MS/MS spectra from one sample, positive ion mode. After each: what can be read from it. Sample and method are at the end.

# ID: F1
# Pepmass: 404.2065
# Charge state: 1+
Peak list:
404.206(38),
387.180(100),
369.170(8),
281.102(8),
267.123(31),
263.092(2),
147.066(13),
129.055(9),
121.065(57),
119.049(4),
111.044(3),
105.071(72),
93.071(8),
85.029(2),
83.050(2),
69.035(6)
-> C22H30NO6+; most likely C22H26O6 as [M+NH4]+. No structure assigned. Confidence 0.99. tR 27 s.
Peaks:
- m/z 93.071 C7H9+
- m/z 105.071 C8H9+
- m/z 119.049 C8H7O+
- m/z 121.065 C8H9O+
- m/z 129.055 C6H9O3+
- m/z 147.066 C6H11O4+
- m/z 267.123 C14H19O5+
- m/z 281.102 C14H17O6+
- m/z 369.170 C22H25O5+
- m/z 387.180 C22H27O6+
- m/z 404.206 C22H30NO6+ precursor
Chance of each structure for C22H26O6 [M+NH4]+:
- Cc1ccc(C2OC3COC(c4ccc(C)cc4)OC3C(C(O)CO)O2)cc1 (47%)
- Cc1cccc(C2OC3COC(c4cccc(C)c4)OC3C(C(O)CO)O2)c1 (6%)
- Cc1ccccc1C1OC2COC(c3ccccc3C)OC2C(C(O)CO)O1 (5%)
- Cc1ccc(C2OCC(C3OC(c4ccc(C)cc4)OC3C(O)CO)O2)cc1 (4%)
- not listed (38%)

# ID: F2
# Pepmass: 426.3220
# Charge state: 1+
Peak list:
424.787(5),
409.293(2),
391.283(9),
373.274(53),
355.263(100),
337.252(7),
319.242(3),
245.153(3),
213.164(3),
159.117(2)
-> Neutral formula C24H40O5 ([M+NH4]+); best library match cholic acid, SMILES C12C(O)CC3CC(O)CCC3(C)C1CC(O)C1(C)C(C(C)CCC(=O)O)CCC21. (Lipids and lipid-like molecules / Steroids and steroid derivatives). tR 28 s.
Peaks:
- m/z 159.117 C12H15+
- m/z 213.164 C16H21+
- m/z 337.252 C24H33O+
- m/z 355.263 C24H35O2+
- m/z 373.274 C24H37O3+
- m/z 391.283 C24H39O4+

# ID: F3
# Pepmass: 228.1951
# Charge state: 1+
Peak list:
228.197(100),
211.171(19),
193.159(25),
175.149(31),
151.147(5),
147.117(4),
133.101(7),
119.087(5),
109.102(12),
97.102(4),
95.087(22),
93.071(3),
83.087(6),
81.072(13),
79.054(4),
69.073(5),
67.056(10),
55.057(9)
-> Composition C13H26NO2+; not identified further. Class: Fatty Acyls. Confidence 1.00. tR 32 s.
Peaks:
- m/z 79.054 C6H7+
- m/z 93.071 C7H9+
- m/z 97.102 C7H13+
- m/z 109.102 C8H13+
- m/z 133.101 C10H13+
- m/z 147.117 C11H15+
- m/z 175.149 C13H19+
- m/z 193.159 C13H21O+
- m/z 211.171 C13H23O2+
- m/z 228.197 C13H26NO2+ precursor

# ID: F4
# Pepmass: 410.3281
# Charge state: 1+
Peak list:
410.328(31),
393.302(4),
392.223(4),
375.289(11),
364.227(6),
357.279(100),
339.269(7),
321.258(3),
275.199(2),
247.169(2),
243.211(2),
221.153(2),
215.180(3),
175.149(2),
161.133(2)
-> ChenoDeoxyCholic acid, CC(CCC(=O)O)C1CCC2C3C(O)CC4CC(O)CCC4(C)C3CCC12C or a close isomer (C24H40O4, [M+NH4]+). Class: Steroids and steroid derivatives. Confidence 0.96. tR 38 s.
Peaks:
- m/z 339.269 C24H35O+
- m/z 357.279 C24H37O2+
- m/z 375.289 C24H39O3+
- m/z 410.328 C24H44NO4+ precursor
Chance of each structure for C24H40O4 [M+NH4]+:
- Deoxycholic acid, CC(CCC(=O)O)C1CCC2C3CCC4CC(O)CCC4(C)C3CC(O)C12C (30%)
- ChenoDeoxyCholic acid, CC(CCC(=O)O)C1CCC2C3C(O)CC4CC(O)CCC4(C)C3CCC12C (11%)
- Hyodeoxycholic acid, CC(CCC(=O)O)C1CCC2C3CC(O)C4CC(O)CCC4(C)C3CCC12C (9%)
- 11beta,12beta-Dihydroxy-5beta-cholan-24-oic Acid, CC(CCC(=O)O)C1CCC2C3CCC4CCCCC4(C)C3C(O)C(O)C12C (5%)
- CC(CCC(=O)O)C1CCC2C3CCC4CC(O)CCC4(C)C3C(O)CC12C (5%)
- not listed (40%)

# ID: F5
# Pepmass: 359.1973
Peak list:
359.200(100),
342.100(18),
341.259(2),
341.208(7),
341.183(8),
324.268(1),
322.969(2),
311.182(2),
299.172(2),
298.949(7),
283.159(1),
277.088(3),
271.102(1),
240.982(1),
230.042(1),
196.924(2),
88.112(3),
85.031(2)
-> No annotation. tR 46 s.

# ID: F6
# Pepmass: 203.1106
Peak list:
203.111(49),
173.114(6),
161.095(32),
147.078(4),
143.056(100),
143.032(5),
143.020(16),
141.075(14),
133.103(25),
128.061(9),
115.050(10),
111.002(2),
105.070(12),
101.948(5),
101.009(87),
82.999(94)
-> No annotation. tR 55 s.

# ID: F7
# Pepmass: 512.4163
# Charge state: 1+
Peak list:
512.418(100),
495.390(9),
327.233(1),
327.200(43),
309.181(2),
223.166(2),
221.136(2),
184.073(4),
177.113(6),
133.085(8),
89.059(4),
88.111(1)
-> C26H58NO8+; most likely C26H54O8 as [M+NH4]+. No structure assigned. Class: Organooxygen compounds. Confidence 0.97. tR 59 s.
Peaks:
- m/z 89.059 C4H9O2+
- m/z 133.085 C6H13O3+
- m/z 177.113 C8H17O4+
- m/z 184.073 C9H12O4+•
- m/z 327.200 C14H31O8+
- m/z 495.390 C26H55O8+
- m/z 512.418 C26H58NO8+ precursor
Chance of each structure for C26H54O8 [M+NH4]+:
- Dodecylheptaglycol, CCCCCCCCCCCCOCCOCCOCCOCCOCCOCCOCCO (14%)
- CCCCCCCCCCC(C)OCCOCCOCCOCCOCCOCCOCCO (in silico) (7%)
- CCCCCCCC(CCCC)OCCOCCOCCOCCOCCOCCOCCO (6%)
- not listed (73%)

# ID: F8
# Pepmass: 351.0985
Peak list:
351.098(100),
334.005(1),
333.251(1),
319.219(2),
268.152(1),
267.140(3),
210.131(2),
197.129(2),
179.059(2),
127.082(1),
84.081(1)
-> No confident match or formula. tR 61 s.

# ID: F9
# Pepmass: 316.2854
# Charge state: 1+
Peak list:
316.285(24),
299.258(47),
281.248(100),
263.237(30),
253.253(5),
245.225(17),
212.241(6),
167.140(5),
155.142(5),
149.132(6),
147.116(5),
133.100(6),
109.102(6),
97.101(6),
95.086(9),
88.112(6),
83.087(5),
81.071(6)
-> Composition C18H38NO3+; not identified further. Class: Fatty Acyls. Confidence 1.00. tR 63 s.
Peaks:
- m/z 81.071 C6H9+
- m/z 83.087 C6H11+
- m/z 95.086 C7H11+
- m/z 97.101 C7H13+
- m/z 109.102 C8H13+
- m/z 147.116 C11H15+
- m/z 149.132 C11H17+
- m/z 155.142 C10H19O+
- m/z 253.253 C17H33O+
- m/z 263.237 C18H31O+
- m/z 281.248 C18H33O2+
- m/z 299.258 C18H35O3+
- m/z 316.285 C18H38NO3+ precursor

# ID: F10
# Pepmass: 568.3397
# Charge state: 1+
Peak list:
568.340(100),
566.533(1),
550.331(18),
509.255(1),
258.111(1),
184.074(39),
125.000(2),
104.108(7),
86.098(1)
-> Fragments are those of a lysophosphatidylcholine. Mass fits LPC 22:6, C30H50NO7P, as [M+H]+. tR 72 s.
Peaks:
- m/z 104.108 C5H14NO+
- m/z 125.000 C2H6O4P+
- m/z 184.074 C5H15NO4P+
- m/z 550.331 C30H49NO6P+
- m/z 568.340 C30H51NO7P+ precursor

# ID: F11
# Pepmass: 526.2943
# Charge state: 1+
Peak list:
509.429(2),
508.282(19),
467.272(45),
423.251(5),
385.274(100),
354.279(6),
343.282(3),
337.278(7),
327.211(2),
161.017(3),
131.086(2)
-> Lipid: LPE 22:6 (C27H44NO7P, [M+H]+). tR 73 s.
Peaks:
- m/z 385.274 C25H37O3+
- m/z 508.282 C27H43NO6P+

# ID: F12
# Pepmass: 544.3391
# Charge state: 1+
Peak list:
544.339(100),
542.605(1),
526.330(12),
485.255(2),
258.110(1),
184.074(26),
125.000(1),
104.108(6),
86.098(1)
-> Level 3: LPC 20:4 | C28H50NO7P | [M+H]+. Double-bond position and branching are not determined. tR 84 s.
Peaks:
- m/z 86.098 C5H12N+
- m/z 125.000 C2H6O4P+
- m/z 184.074 C5H15NO4P+
- m/z 526.330 C28H49NO6P+
- m/z 544.339 C28H51NO7P+ precursor

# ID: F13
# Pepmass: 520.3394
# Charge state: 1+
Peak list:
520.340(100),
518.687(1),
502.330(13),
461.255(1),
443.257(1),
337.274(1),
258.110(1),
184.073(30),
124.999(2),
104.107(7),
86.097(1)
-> Lipid: LPC 18:2 (C26H50NO7P, [M+H]+). tR 86 s.
Peaks:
- m/z 104.107 C5H14NO+
- m/z 124.999 C2H6O4P+
- m/z 184.073 C5H15NO4P+
- m/z 502.330 C26H49NO6P+
- m/z 520.340 C26H51NO7P+ precursor

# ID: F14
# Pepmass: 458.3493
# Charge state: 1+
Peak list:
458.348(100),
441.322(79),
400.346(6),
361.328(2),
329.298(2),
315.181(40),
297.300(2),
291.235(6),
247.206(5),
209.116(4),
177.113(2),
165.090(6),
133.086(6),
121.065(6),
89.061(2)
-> C25H48NO6+; most likely C25H44O6 as [M+NH4]+. No structure assigned. Class: Benzene and substituted derivatives. Confidence 0.99. tR 89 s.
Peaks:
- m/z 121.065 C8H9O+
- m/z 165.090 C10H13O2+
- m/z 247.206 C17H27O+
- m/z 315.181 C16H27O6+
- m/z 441.322 C25H45O6+
- m/z 458.348 C25H48NO6+ precursor
Chance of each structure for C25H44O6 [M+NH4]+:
- CCCCCCC(C)(C)c1ccc(OCCOCCOCCOCCOCCO)cc1 (50%)
- CCCCCCCCCc1ccc(OCCOCCOCCOCCOCCO)cc1 (6%)
- CCC(C)CCC(CC)c1ccc(OCCOCCOCCOCCOCCO)cc1 (4%)
- CCCCCC(C)(CC)c1ccc(OCCOCCOCCOCCOCCO)cc1 (4%)
- not listed (36%)

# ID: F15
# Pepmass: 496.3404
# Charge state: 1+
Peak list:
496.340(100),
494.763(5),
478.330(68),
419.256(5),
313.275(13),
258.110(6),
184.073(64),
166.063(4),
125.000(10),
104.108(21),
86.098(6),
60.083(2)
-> Level 3: LPC 16:0 | C24H50NO7P | [M+H]+. The spectrum gives chain length, not branching or attachment site. tR 94 s.
Peaks:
- m/z 104.108 C5H14NO+
- m/z 125.000 C2H6O4P+
- m/z 166.063 C5H13NO3P+
- m/z 184.073 C5H15NO4P+
- m/z 258.110 C8H21NO6P+
- m/z 313.275 C19H37O3+
- m/z 419.256 C21H40O6P+
- m/z 478.330 C24H49NO6P+
- m/z 496.340 C24H51NO7P+ precursor

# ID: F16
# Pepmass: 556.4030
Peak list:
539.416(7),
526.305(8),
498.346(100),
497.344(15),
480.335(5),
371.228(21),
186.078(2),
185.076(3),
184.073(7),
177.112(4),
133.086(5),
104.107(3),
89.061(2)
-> Unknown. tR 100 s.

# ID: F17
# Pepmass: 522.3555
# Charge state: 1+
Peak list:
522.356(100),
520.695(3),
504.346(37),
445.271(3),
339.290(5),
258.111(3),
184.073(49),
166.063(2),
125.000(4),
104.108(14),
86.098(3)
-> Lipid: LPC 18:1 (C26H52NO7P, [M+H]+). tR 102 s.
Peaks:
- m/z 104.108 C5H14NO+
- m/z 125.000 C2H6O4P+
- m/z 184.073 C5H15NO4P+
- m/z 258.111 C8H21NO6P+
- m/z 339.290 C21H39O3+
- m/z 445.271 C23H42O6P+
- m/z 504.346 C26H51NO6P+
- m/z 522.356 C26H53NO7P+ precursor

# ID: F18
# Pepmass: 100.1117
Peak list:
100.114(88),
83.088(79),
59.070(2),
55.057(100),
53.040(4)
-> No annotation. tR 125 s.

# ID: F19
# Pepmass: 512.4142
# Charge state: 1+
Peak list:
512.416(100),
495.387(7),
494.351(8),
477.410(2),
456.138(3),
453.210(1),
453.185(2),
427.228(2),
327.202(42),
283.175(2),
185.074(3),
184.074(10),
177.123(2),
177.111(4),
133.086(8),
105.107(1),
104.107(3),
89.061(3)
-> C26H58NO8+; most likely C26H54O8 as [M+NH4]+. No structure assigned. Class: Organooxygen compounds. Confidence 0.92. tR 126 s.
Peaks:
- m/z 133.086 C6H13O3+
- m/z 177.111 C8H17O4+
- m/z 184.074 C9H12O4+•
- m/z 283.175 C12H27O7+
- m/z 327.202 C14H31O8+
- m/z 495.387 C26H55O8+
- m/z 512.416 C26H58NO8+ precursor
Chance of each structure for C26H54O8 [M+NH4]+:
- Dodecylheptaglycol, CCCCCCCCCCCCOCCOCCOCCOCCOCCOCCOCCO (13%)
- CCCCCCCCCCC(C)OCCOCCOCCOCCOCCOCCOCCO (in silico) (7%)
- CCCCCCCC(CCCC)OCCOCCOCCOCCOCCOCCOCCO (6%)
- not listed (74%)

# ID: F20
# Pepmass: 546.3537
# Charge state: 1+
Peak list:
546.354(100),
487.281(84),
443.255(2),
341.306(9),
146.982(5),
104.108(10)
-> C26H54NO7P, seen as [M+Na]+: LPC 18:0. (lysophosphatidylcholine). tR 137 s.
Peaks:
- m/z 104.108 C5H14NO+
- m/z 146.982 C2H5NaO4P+
- m/z 341.306 C21H41O3+
- m/z 443.255 C21H41NaO6P+
- m/z 487.281 C23H45NaO7P+
- m/z 546.354 C26H54NNaO7P+ precursor

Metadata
Species: Rattus norvegicus
Sample metadata: material: plasma; method: RP LC-QTOF
Data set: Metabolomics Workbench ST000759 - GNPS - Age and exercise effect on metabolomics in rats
